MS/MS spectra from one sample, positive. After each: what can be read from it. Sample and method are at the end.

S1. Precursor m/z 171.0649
65.038: 87 (C5H5+ (loss of C3H6O4))
78.996: 93
82.042: 877
83.049: 103 (C5H7O+ (loss of C3H4O3))
93.033: 335 (C6H5O+ (loss of C2H6O3))
94.040: 199 (C6H6O+•)
97.065: 352 (C6H9O+ (loss of C2H2O3))
98.067: 100
110.035: 462 (C6H6O2+•)
111.041: 285
112.053: 147
123.083: 117
125.060: 999 (C7H9O2+ (loss of CH2O2))
169.077: 72
Result: Likely formula C8H10O4 ([M+H]+, ion C8H11O4+). RT 146 s.
Chance of each structure for C8H10O4 [M+H]+: Penicillic acid, C=C(C)C(=O)C(=CC(=O)O)OC, p=0.46; 5-hydroxy-4-methoxy-5-prop-1-en-2-ylfuran-2-one, C=C(C)C1(O)OC(=O)C=C1OC, p=0.08; Aspersclerotiorone G, C=C(OC)C1(O)OC(=O)C=C1C, p=0.06; 3-methoxy-6,6-dimethylpyran-2,5-dione, COC1=CC(=O)C(C)(C)OC1=O, p=0.05; none of these, p=0.35

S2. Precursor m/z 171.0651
65.038: 119 (C5H5+ (loss of C3H6O4))
69.034: 101 (C4H5O+ (loss of C4H6O3))
82.042: 604
83.048: 154
93.033: 174 (C6H5O+ (loss of C2H6O3))
94.040: 186
97.065: 446 (C6H9O+ (loss of C2H2O3))
105.044: 95
110.036: 664 (C6H6O2+•)
111.043: 176
112.050: 124
121.031: 88
125.059: 999 (C7H9O2+ (loss of CH2O2))
171.065: 136 (precursor)
Result: Likely formula C8H10O4 ([M+H]+, ion C8H11O4+). RT 148 s.
Chance of each structure for C8H10O4 [M+H]+: Penicillic acid, C=C(C)C(=O)C(=CC(=O)O)OC, p=0.47; 5-hydroxy-4-methoxy-5-prop-1-en-2-ylfuran-2-one, C=C(C)C1(O)OC(=O)C=C1OC, p=0.08; Aspersclerotiorone G, C=C(OC)C1(O)OC(=O)C=C1C, p=0.06; 3-methoxy-6,6-dimethylpyran-2,5-dione, COC1=CC(=O)C(C)(C)OC1=O, p=0.05; none of these, p=0.34

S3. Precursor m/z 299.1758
154.064: 80
167.073: 72 (C12H9N+•)
168.080: 167 (C12H10N+ (loss of C6H13NO2))
181.096: 38 (C9H13N2O2+ (loss of C9H10))
183.092: 81 (C12H11N2+ (loss of C6H12O2))
192.080: 52
193.088: 105 (C14H11N+•)
196.112: 86 (C14H14N+ (loss of C4H9NO2))
197.109: 45
198.128: 70 (C14H16N+ (loss of C4H7NO2))
208.112: 418 (C15H14N+ (loss of C3H9NO2))
209.116: 53
239.155: 158
299.176: 999 (precursor)
Result: Roquefortine A, C18H22N2O2, [M+H]+, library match (level 2). SMILES CC(=O)OC1C(C)CN(C)C2Cc3c[nH]c4cccc(c34)C12. Compound class: Alkaloids and derivatives / Ergoline and derivatives. RT 161 s.

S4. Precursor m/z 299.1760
154.065: 64 (C11H8N+ (loss of C7H15NO2))
156.081: 36 (C11H10N+ (loss of C7H13NO2))
167.073: 80 (C12H9N+•)
168.080: 133 (C12H10N+ (loss of C6H13NO2))
183.096: 57
192.081: 50
193.089: 125 (C14H11N+•)
196.111: 93 (C14H14N+ (loss of C4H9NO2))
197.108: 36
198.127: 67 (C14H16N+ (loss of C4H7NO2))
208.112: 330 (C15H14N+ (loss of C3H9NO2))
209.114: 35
239.154: 190 (C16H19N2+ (piece *C1C(C)CN(C)C2Cc3c[nH]c4cccc(c34)C12))
299.176: 999 (precursor)
Result: [M+H]+, C18H22N2O2, C12Cc3c[nH]c4cccc(c34)C1C(OC(C)=O)C(C)CN2C, Roquefortine A [level 2]. Belongs to Ergoline and derivatives. RT 163 s.

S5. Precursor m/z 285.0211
92.050: 660 (C6H6N+ (piece *c1ccc(N)cc1))
93.052: 42
108.044: 999 (C6H6NO+ (loss of C4H4ClN3OS))
110.060: 101 (C6H8NO+ (loss of C4H2ClN3OS))
130.017: 121 (C4H5ClN3+ (piece *Nc1ccc(Cl)nn1))
156.012: 776 (C6H6NO2S+ (piece *S(=O)(=O)c1ccc(N)cc1))
157.014: 67
Result: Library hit: Sulfachloropyridazine; C10H9ClN4O2S; [M+H]+; c1cc(NS(=O)(=O)c2ccc(N)cc2)nnc1Cl. (Benzene and substituted derivatives). RT 165 s.

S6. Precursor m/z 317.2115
107.086: 350 (C8H11+)
119.085: 382 (C9H11+ (loss of C11H18O3))
121.101: 440 (C9H13+ (loss of C11H16O3))
133.100: 580 (C10H13+ (loss of C10H16O3))
135.043: 340 (C8H7O2+ (loss of C12H22O))
145.101: 452 (C11H13+ (loss of C9H16O3))
151.039: 379 (C8H7O3+ (loss of C12H22))
159.117: 459 (C12H15+ (loss of C8H14O3))
163.039: 999 (C9H7O3+ (loss of C11H22))
171.116: 351 (C13H15+ (loss of C7H14O3))
173.131: 638 (C13H17+ (loss of C7H12O3))
187.112: 390 (C13H15O+ (loss of C7H14O2))
253.193: 400
299.201: 480 (C20H27O2+ (loss of H2O))
Result: The ion is C20H29O3+. RT 185 s.

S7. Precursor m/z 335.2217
81.070: 190 (C6H9+)
105.070: 221 (C8H9+)
107.084: 168 (C8H11+)
109.100: 205 (C8H13+)
119.085: 206 (C9H11+)
121.101: 999 (C9H13+)
133.101: 548 (C10H13+)
135.117: 174 (C10H15+)
147.080: 158 (C10H11O+ (loss of C10H20O3))
147.116: 204 (C11H15+ (loss of C9H16O4))
161.095: 244 (C11H13O+ (loss of C9H18O3))
173.132: 372 (C13H17+ (loss of C7H14O4))
271.205: 160 (C19H27O+ (loss of CH2O2 + H2O))
299.201: 173 (C20H27O2+ (loss of 2 H2O))
Result: The ion is C20H31O4+. RT 189 s.

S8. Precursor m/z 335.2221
81.070: 238 (C6H9+)
105.071: 347 (C8H9+)
109.100: 257
119.085: 353 (C9H11+)
121.101: 999 (C9H13+)
133.101: 432 (C10H13+)
145.101: 269 (C11H13+ (loss of C9H18O4))
149.096: 849 (C10H13O+ (loss of C10H18O3))
157.101: 202 (C12H13+ (loss of C8H18O4))
161.096: 189 (C11H13O+ (loss of C9H18O3))
171.116: 202 (C13H15+ (loss of C7H16O4))
173.133: 340 (C13H17+ (loss of C7H14O4))
189.128: 181 (C13H17O+ (loss of C7H14O3))
201.127: 240 (C14H17O+ (loss of C6H14O3))
Result: Likely formula C20H30O4 ([M+H]+, ion C20H31O4+). RT 192 s.

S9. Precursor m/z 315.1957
119.085: 647 (C9H11+ (loss of C11H16O3))
131.085: 398 (C10H11+ (loss of C10H16O3))
133.101: 394 (C10H13+ (loss of C10H14O3))
143.085: 494 (C11H11+ (loss of C9H16O3))
145.101: 925 (C11H13+ (loss of C9H14O3))
156.093: 450 (C12H12+•)
157.100: 655
159.116: 737 (C12H15+ (loss of C8H12O3))
171.117: 999 (C13H15+ (loss of C7H12O3))
173.133: 566 (C13H17+ (loss of C7H10O3))
183.116: 496 (C14H15+ (loss of C6H12O3))
185.132: 377 (C14H17+ (loss of C6H10O3))
197.132: 448 (C15H17+ (loss of C5H10O3))
257.154: 939 (C17H21O2+ (loss of C3H6O))
Result: The ion is C20H27O3+. RT 193 s.

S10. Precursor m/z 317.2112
105.070: 500 (C8H9+)
107.086: 329 (C8H11+)
119.085: 476 (C9H11+ (loss of C11H18O3))
121.101: 999 (C9H13+ (loss of C11H16O3))
133.101: 464 (C10H13+ (loss of C10H16O3))
143.085: 283 (C11H11+ (loss of C9H18O3))
145.102: 458 (C11H13+ (loss of C9H16O3))
147.080: 312 (C10H11O+ (loss of C10H18O2))
149.096: 981 (C10H13O+ (loss of C10H16O2))
157.101: 418 (C12H13+ (loss of C8H16O3))
159.117: 332 (C12H15+ (loss of C8H14O3))
171.116: 408 (C13H15+ (loss of C7H14O3))
173.131: 394 (C13H17+ (loss of C7H12O3))
257.153: 317 (C17H21O2+ (loss of C3H8O))
Result: The ion is C20H29O3+. Likely class: Prenol lipids. RT 196 s.

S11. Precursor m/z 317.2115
105.069: 459 (C8H9+)
107.085: 354 (C8H11+)
119.085: 516 (C9H11+ (loss of C11H18O3))
121.100: 999 (C9H13+ (loss of C11H16O3))
133.102: 409 (C10H13+ (loss of C10H16O3))
145.101: 513 (C11H13+ (loss of C9H16O3))
147.116: 330 (C11H15+ (loss of C9H14O3))
149.096: 817 (C10H13O+ (loss of C10H16O2))
157.101: 341 (C12H13+ (loss of C8H16O3))
159.117: 380 (C12H15+ (loss of C8H14O3))
161.095: 293 (C11H13O+ (loss of C9H16O2))
171.116: 334 (C13H15+ (loss of C7H14O3))
173.133: 565 (C13H17+ (loss of C7H12O3))
299.202: 283
Result: The ion is C20H29O3+. RT 196 s.

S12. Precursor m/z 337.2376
107.086: 524 (C8H11+)
109.102: 606 (C8H13+)
119.085: 454 (C9H11+)
121.101: 999 (C9H13+)
133.100: 863 (C10H13+)
135.116: 609 (C10H15+)
137.096: 669 (C9H13O+)
147.117: 827 (C11H15+ (loss of C9H18O4))
149.097: 483 (C10H13O+ (loss of C10H20O3))
153.090: 474 (C9H13O2+ (loss of C11H20O2))
159.116: 472 (C12H15+ (loss of C8H18O4))
161.132: 524 (C12H17+ (loss of C8H16O4))
173.132: 461 (C13H17+ (loss of C7H16O4))
301.217: 478 (C20H29O2+ (loss of 2 H2O))
Result: The ion is C20H33O4+. RT 197 s.

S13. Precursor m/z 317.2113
105.070: 443 (C8H9+)
119.085: 742 (C9H11+ (loss of C11H18O3))
121.101: 575 (C9H13+ (loss of C11H16O3))
133.101: 771 (C10H13+ (loss of C10H16O3))
137.095: 446 (C9H13O+ (loss of C11H16O2))
145.100: 673 (C11H13+ (loss of C9H16O3))
147.116: 465 (C11H15+ (loss of C9H14O3))
148.075: 537
157.101: 565 (C12H13+ (loss of C8H16O3))
159.116: 737 (C12H15+ (loss of C8H14O3))
171.117: 694 (C13H15+ (loss of C7H14O3))
173.132: 999 (C13H17+ (loss of C7H12O3))
195.028: 607
299.202: 448
Result: The ion is C20H29O3+. RT 198 s.

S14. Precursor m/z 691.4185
357.204: 999
358.207: 210
359.219: 145 (C20H32NaO4+)
361.236: 53
373.199: 90
375.214: 60 (C20H32NaO5+)
Result: The ion is C40H60NaO8+. RT 199 s.

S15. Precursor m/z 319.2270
105.069: 186 (C8H9+)
107.085: 178 (C8H11+)
109.101: 189 (C8H13+)
119.085: 352 (C9H11+)
121.101: 149 (C9H13+ (loss of C11H18O3))
133.101: 699 (C10H13+ (loss of C10H18O3))
137.096: 999 (C9H13O+ (loss of C11H18O2))
145.101: 153 (C11H13+ (loss of C9H18O3))
147.116: 190 (C11H15+ (loss of C9H16O3))
157.101: 245 (C12H13+ (loss of C8H18O3))
159.117: 323 (C12H15+ (loss of C8H16O3))
171.117: 257 (C13H15+ (loss of C7H16O3))
173.132: 182 (C13H17+ (loss of C7H14O3))
185.132: 252 (C14H17+ (loss of C6H14O3))
Result: The ion is C20H31O3+. RT 200 s.

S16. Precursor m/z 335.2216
95.085: 343 (C7H11+)
105.070: 342 (C8H9+)
107.086: 398 (C8H11+)
109.101: 385 (C8H13+)
119.085: 714 (C9H11+)
121.101: 657 (C9H13+)
133.101: 999 (C10H13+)
135.117: 566 (C10H15+)
137.096: 449 (C9H13O+ (loss of C11H18O3))
145.101: 567 (C11H13+ (loss of C9H18O4))
147.117: 534 (C11H15+ (loss of C9H16O4))
157.101: 427 (C12H13+ (loss of C8H18O4))
159.117: 442 (C12H15+ (loss of C8H16O4))
171.117: 397 (C13H15+ (loss of C7H16O4))
Result: Likely formula C20H30O4 ([M+H]+, ion C20H31O4+). RT 201 s.
Chance of each structure for C20H30O4 [M+H]+: CC1=CC(=O)C2OC23C1(C)CCC1CC(C)(C(O)CO)CCC13C, p=0.06; Cassaic acid, CC1C(=CC(=O)O)CCC2C1C(=O)CC1C(C)(C)C(O)CCC21C, p=0.04; none of these, p=0.90

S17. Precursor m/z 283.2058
105.071: 437 (C8H9+ (loss of C12H18O))
107.086: 316 (C8H11+ (loss of C12H16O))
119.085: 409 (C9H11+ (loss of C11H16O))
131.084: 343 (C10H11+ (loss of C10H16O))
133.100: 999 (C10H13+ (loss of C10H14O))
145.101: 330 (C11H13+ (loss of C9H14O))
147.115: 371
157.102: 358 (C12H13+ (loss of C8H14O))
159.117: 525 (C12H15+ (loss of C8H12O))
171.117: 441 (C13H15+ (loss of C7H12O))
185.133: 349 (C14H17+ (loss of C6H10O))
207.065: 519
211.147: 345 (C16H19+ (loss of C4H8O))
267.211: 447
Result: The ion is C20H27O+. RT 201 s.

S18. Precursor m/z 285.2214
105.069: 269 (C8H9+ (loss of C12H20O))
119.085: 242 (C9H11+ (loss of C11H18O))
133.101: 999 (C10H13+ (loss of C10H16O))
145.101: 242 (C11H13+ (loss of C9H16O))
147.116: 239 (C11H15+ (loss of C9H14O))
157.100: 233
159.116: 497 (C12H15+ (loss of C8H14O))
171.116: 382
173.132: 230 (C13H17+ (loss of C7H12O))
183.116: 203 (C14H15+ (loss of C6H14O))
185.133: 242 (C14H17+ (loss of C6H12O))
207.065: 191
267.211: 255 (C20H27+ (loss of H2O))
285.220: 399 (precursor)
Result: The ion is C20H29O+. RT 202 s.

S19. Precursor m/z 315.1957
107.084: 680
119.086: 809 (C9H11+ (loss of C11H16O3))
133.101: 856 (C10H13+ (loss of C10H14O3))
145.101: 654 (C11H13+ (loss of C9H14O3))
157.101: 836 (C12H13+ (loss of C8H14O3))
159.116: 595 (C12H15+ (loss of C8H12O3))
161.097: 630
171.116: 604 (C13H15+ (loss of C7H12O3))
173.134: 581
185.096: 999 (C13H13O+ (loss of C7H14O2))
195.116: 664 (C15H15+ (loss of C5H12O3))
209.132: 778 (C16H17+ (loss of C4H10O3))
255.139: 617
269.192: 696
Result: The ion is C20H27O3+. RT 204 s.

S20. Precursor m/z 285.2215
105.069: 370 (C8H9+ (loss of C12H20O))
107.085: 331 (C8H11+ (loss of C12H18O))
119.086: 582 (C9H11+ (loss of C11H18O))
121.102: 434 (C9H13+ (loss of C11H16O))
131.085: 383 (C10H11+ (loss of C10H18O))
133.101: 598 (C10H13+ (loss of C10H16O))
145.101: 705 (C11H13+ (loss of C9H16O))
157.101: 945 (C12H13+ (loss of C8H16O))
159.117: 999 (C12H15+ (loss of C8H14O))
169.101: 324 (C13H13+ (loss of C7H16O))
171.117: 592 (C13H15+ (loss of C7H14O))
173.133: 509 (C13H17+ (loss of C7H12O))
185.132: 424 (C14H17+ (loss of C6H12O))
285.221: 354 (precursor)
Result: The ion is C20H29O+. RT 205 s.

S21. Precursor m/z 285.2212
119.085: 277 (C9H11+ (loss of C11H18O))
133.101: 362 (C10H13+ (loss of C10H16O))
145.101: 245 (C11H13+ (loss of C9H16O))
157.101: 387 (C12H13+ (loss of C8H16O))
159.116: 689 (C12H15+ (loss of C8H14O))
169.100: 300 (C13H13+ (loss of C7H16O))
171.117: 999 (C13H15+ (loss of C7H14O))
173.132: 779 (C13H17+ (loss of C7H12O))
183.116: 465 (C14H15+ (loss of C6H14O))
185.132: 255 (C14H17+ (loss of C6H12O))
197.132: 274 (C15H17+ (loss of C5H12O))
211.148: 386 (C16H19+ (loss of C4H10O))
213.163: 509 (C16H21+ (loss of C4H8O))
267.212: 214
Result: The ion is C20H29O+. RT 212 s.

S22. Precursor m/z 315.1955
105.070: 309 (C8H9+)
107.085: 451 (C8H11+)
119.085: 370 (C9H11+ (loss of C11H16O3))
121.102: 235 (C9H13+ (loss of C11H14O3))
133.101: 533 (C10H13+ (loss of C10H14O3))
135.081: 411 (C9H11O+ (loss of C11H16O2))
137.096: 285 (C9H13O+ (loss of C11H14O2))
145.100: 446 (C11H13+ (loss of C9H14O3))
149.096: 999 (C10H13O+ (loss of C10H14O2))
157.102: 233
159.117: 422 (C12H15+ (loss of C8H12O3))
163.075: 659 (C10H11O2+ (loss of C10H16O))
173.132: 343 (C13H17+ (loss of C7H10O3))
201.127: 256 (C14H17O+ (loss of C6H10O2))
Result: The ion is C20H27O3+. RT 213 s.

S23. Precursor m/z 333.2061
119.085: 853 (C9H11+)
143.085: 531 (C11H11+ (loss of C9H18O4))
145.101: 955 (C11H13+ (loss of C9H16O4))
157.101: 851 (C12H13+ (loss of C8H16O4))
159.117: 519 (C12H15+ (loss of C8H14O4))
169.101: 466 (C13H13+ (loss of C7H16O4))
171.117: 625 (C13H15+ (loss of C7H14O4))
173.096: 486 (C12H13O+ (loss of C8H16O3))
187.111: 674 (C13H15O+ (loss of C7H14O3))
199.111: 513 (C14H15O+ (loss of C6H14O3))
213.127: 535 (C15H17O+ (loss of C5H12O3))
215.143: 482 (C15H19O+ (loss of C5H10O3))
227.143: 999 (C16H19O+ (loss of C4H10O3))
228.149: 507
Result: The ion is C20H29O4+. RT 215 s.

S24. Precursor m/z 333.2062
97.065: 793 (C6H9O+)
119.084: 410 (C9H11+)
121.101: 417 (C9H13+)
133.101: 896 (C10H13+)
145.101: 666 (C11H13+ (loss of C9H16O4))
157.101: 446 (C12H13+ (loss of C8H16O4))
159.117: 571 (C12H15+ (loss of C8H14O4))
171.117: 474 (C13H15+ (loss of C7H14O4))
173.096: 553 (C12H13O+ (loss of C8H16O3))
173.132: 430 (C13H17+ (loss of C7H12O4))
187.110: 457
199.148: 578 (C15H19+ (loss of C5H10O4))
211.149: 406
243.175: 999 (C17H23O+ (loss of C3H6O3))
Result: Likely formula C20H28O4 ([M+H]+, ion C20H29O4+). RT 217 s.

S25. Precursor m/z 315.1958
105.070: 249 (C8H9+)
119.085: 519 (C9H11+ (loss of C11H16O3))
121.100: 238 (C9H13+ (loss of C11H14O3))
133.101: 317 (C10H13+ (loss of C10H14O3))
145.101: 261 (C11H13+ (loss of C9H14O3))
147.080: 979 (C10H11O+ (loss of C10H16O2))
157.101: 326 (C12H13+ (loss of C8H14O3))
159.116: 291 (C12H15+ (loss of C8H12O3))
169.102: 216 (C13H13+ (loss of C7H14O3))
171.117: 323 (C13H15+ (loss of C7H12O3))
173.132: 454 (C13H17+ (loss of C7H10O3))
183.116: 220 (C14H15+ (loss of C6H12O3))
185.132: 210 (C14H17+ (loss of C6H10O3))
187.112: 999 (C13H15O+ (loss of C7H12O2))
Result: The ion is C20H27O3+. RT 217 s.

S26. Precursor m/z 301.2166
119.085: 306 (C9H11+ (loss of C11H18O2))
121.101: 504 (C9H13+ (loss of C11H16O2))
133.101: 999 (C10H13+ (loss of C10H16O2))
145.101: 300 (C11H13+ (loss of C9H16O2))
147.117: 358 (C11H15+ (loss of C9H14O2))
157.101: 273 (C12H13+ (loss of C8H16O2))
159.117: 477 (C12H15+ (loss of C8H14O2))
171.117: 356 (C13H15+ (loss of C7H14O2))
173.133: 340 (C13H17+ (loss of C7H12O2))
183.117: 265 (C14H15+ (loss of C6H14O2))
185.132: 426 (C14H17+ (loss of C6H12O2))
187.148: 246 (C14H19+ (loss of C6H10O2))
225.164: 271 (C17H21+ (loss of C3H8O2))
285.222: 423
Result: The ion is C20H29O2+. RT 218 s.

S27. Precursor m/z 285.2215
105.069: 286 (C8H9+ (loss of C12H20O))
119.085: 449 (C9H11+ (loss of C11H18O))
121.101: 296 (C9H13+ (loss of C11H16O))
133.101: 999 (C10H13+ (loss of C10H16O))
145.101: 596 (C11H13+ (loss of C9H16O))
147.117: 306 (C11H15+ (loss of C9H14O))
157.100: 603 (C12H13+ (loss of C8H16O))
159.117: 733 (C12H15+ (loss of C8H14O))
171.116: 634 (C13H15+ (loss of C7H14O))
173.132: 422 (C13H17+ (loss of C7H12O))
183.117: 360 (C14H15+ (loss of C6H14O))
185.133: 657 (C14H17+ (loss of C6H12O))
197.133: 279 (C15H17+ (loss of C5H12O))
211.149: 269 (C16H19+ (loss of C4H10O))
Result: The ion is C20H29O+. RT 219 s.

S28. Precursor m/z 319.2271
107.086: 532 (C8H11+)
119.085: 674 (C9H11+)
121.100: 517 (C9H13+ (loss of C11H18O3))
133.101: 935 (C10H13+ (loss of C10H18O3))
137.096: 999 (C9H13O+ (loss of C11H18O2))
145.100: 623 (C11H13+ (loss of C9H18O3))
147.117: 467 (C11H15+ (loss of C9H16O3))
157.101: 597 (C12H13+ (loss of C8H18O3))
159.117: 718 (C12H15+ (loss of C8H16O3))
171.116: 612 (C13H15+ (loss of C7H16O3))
173.132: 471 (C13H17+ (loss of C7H14O3))
185.132: 555 (C14H17+ (loss of C6H14O3))
187.111: 436 (C13H15O+ (loss of C7H16O2))
283.206: 983 (C20H27O+ (loss of 2 H2O))
Result: The ion is C20H31O3+. RT 223 s.

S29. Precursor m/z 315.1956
105.070: 456 (C8H9+)
107.085: 300 (C8H11+)
119.085: 694 (C9H11+ (loss of C11H16O3))
121.101: 845 (C9H13+ (loss of C11H14O3))
131.085: 272 (C10H11+ (loss of C10H16O3))
133.101: 475 (C10H13+ (loss of C10H14O3))
137.096: 999 (C9H13O+ (loss of C11H14O2))
145.100: 403 (C11H13+ (loss of C9H14O3))
147.117: 958 (C11H15+ (loss of C9H12O3))
149.096: 299 (C10H13O+ (loss of C10H14O2))
157.101: 408 (C12H13+ (loss of C8H14O3))
159.117: 439 (C12H15+ (loss of C8H12O3))
171.117: 365 (C13H15+ (loss of C7H12O3))
173.132: 423 (C13H17+ (loss of C7H10O3))
Result: The ion is C20H27O3+. RT 224 s.

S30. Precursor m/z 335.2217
95.085: 763 (C7H11+)
105.070: 661 (C8H9+)
107.086: 817 (C8H11+)
119.085: 976 (C9H11+)
121.101: 999 (C9H13+)
133.101: 870 (C10H13+)
145.101: 797 (C11H13+ (loss of C9H18O4))
147.117: 944 (C11H15+ (loss of C9H16O4))
157.100: 708 (C12H13+ (loss of C8H18O4))
159.116: 839 (C12H15+ (loss of C8H16O4))
171.116: 632 (C13H15+ (loss of C7H16O4))
173.132: 709 (C13H17+ (loss of C7H14O4))
175.112: 572 (C12H15O+ (loss of C8H16O3))
209.045: 628
Result: Likely formula C20H30O4 ([M+H]+, ion C20H31O4+). RT 226 s.

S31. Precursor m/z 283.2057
133.101: 378 (C10H13+ (loss of C10H14O))
143.085: 291 (C11H11+ (loss of C9H16O))
145.100: 303 (C11H13+ (loss of C9H14O))
157.101: 599 (C12H13+ (loss of C8H14O))
159.116: 373 (C12H15+ (loss of C8H12O))
169.100: 402
171.116: 999 (C13H15+ (loss of C7H12O))
173.132: 922 (C13H17+ (loss of C7H10O))
183.117: 584 (C14H15+ (loss of C6H12O))
185.132: 563 (C14H17+ (loss of C6H10O))
211.148: 571 (C16H19+ (loss of C4H8O))
213.163: 292 (C16H21+ (loss of C4H6O))
225.164: 300 (C17H21+ (loss of C3H6O))
227.180: 325
Result: The ion is C20H27O+. RT 227 s.
Chance of each structure for C20H26O [M+H]+: CC(C=CC=C(C)C1=CC2=C(C1)C(C)(C)CCC2)=CC=O, p=0.07; 3,4-didehydroretinal, CC(C=CC=C(C)C=CC1=C(C)C=CCC1(C)C)=CC=O, p=0.06; none of these, p=0.87

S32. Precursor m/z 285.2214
119.085: 932 (C9H11+ (loss of C11H18O))
133.101: 771 (C10H13+ (loss of C10H16O))
143.085: 521 (C11H11+ (loss of C9H18O))
145.101: 907 (C11H13+ (loss of C9H16O))
147.116: 505 (C11H15+ (loss of C9H14O))
157.101: 784 (C12H13+ (loss of C8H16O))
159.116: 999 (C12H15+ (loss of C8H14O))
169.101: 755 (C13H13+ (loss of C7H16O))
171.116: 563 (C13H15+ (loss of C7H14O))
173.132: 539 (C13H17+ (loss of C7H12O))
185.132: 588 (C14H17+ (loss of C6H12O))
187.111: 510 (C13H15O+ (loss of C7H14))
211.149: 504
285.221: 679 (precursor)
Result: The ion is C20H29O+. RT 233 s.

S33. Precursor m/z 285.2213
119.085: 550 (C9H11+ (loss of C11H18O))
131.085: 422 (C10H11+ (loss of C10H18O))
133.101: 928 (C10H13+ (loss of C10H16O))
145.101: 786 (C11H13+ (loss of C9H16O))
157.101: 919 (C12H13+ (loss of C8H16O))
159.116: 999 (C12H15+ (loss of C8H14O))
169.101: 432 (C13H13+ (loss of C7H16O))
171.116: 867 (C13H15+ (loss of C7H14O))
173.133: 578 (C13H17+ (loss of C7H12O))
183.116: 476 (C14H15+ (loss of C6H14O))
185.132: 476 (C14H17+ (loss of C6H12O))
187.148: 447 (C14H19+ (loss of C6H10O))
197.132: 420 (C15H17+ (loss of C5H12O))
272.069: 453
Result: The ion is C20H29O+. RT 241 s.

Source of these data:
Source: Ochroconis constricta
Mass spectrometer: impact HD
Preparation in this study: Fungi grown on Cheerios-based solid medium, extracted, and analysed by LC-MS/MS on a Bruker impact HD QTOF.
Study design: Diverse fungal isolates were grown on a Cheerios-based medium and their extracts profiled by LC-MS/MS for GNPS molecular networking. Runs include fungal samples, medium controls, blanks and pooled QC.
Medium: Cheerios-based medium
Material: fungal culture extract
Title: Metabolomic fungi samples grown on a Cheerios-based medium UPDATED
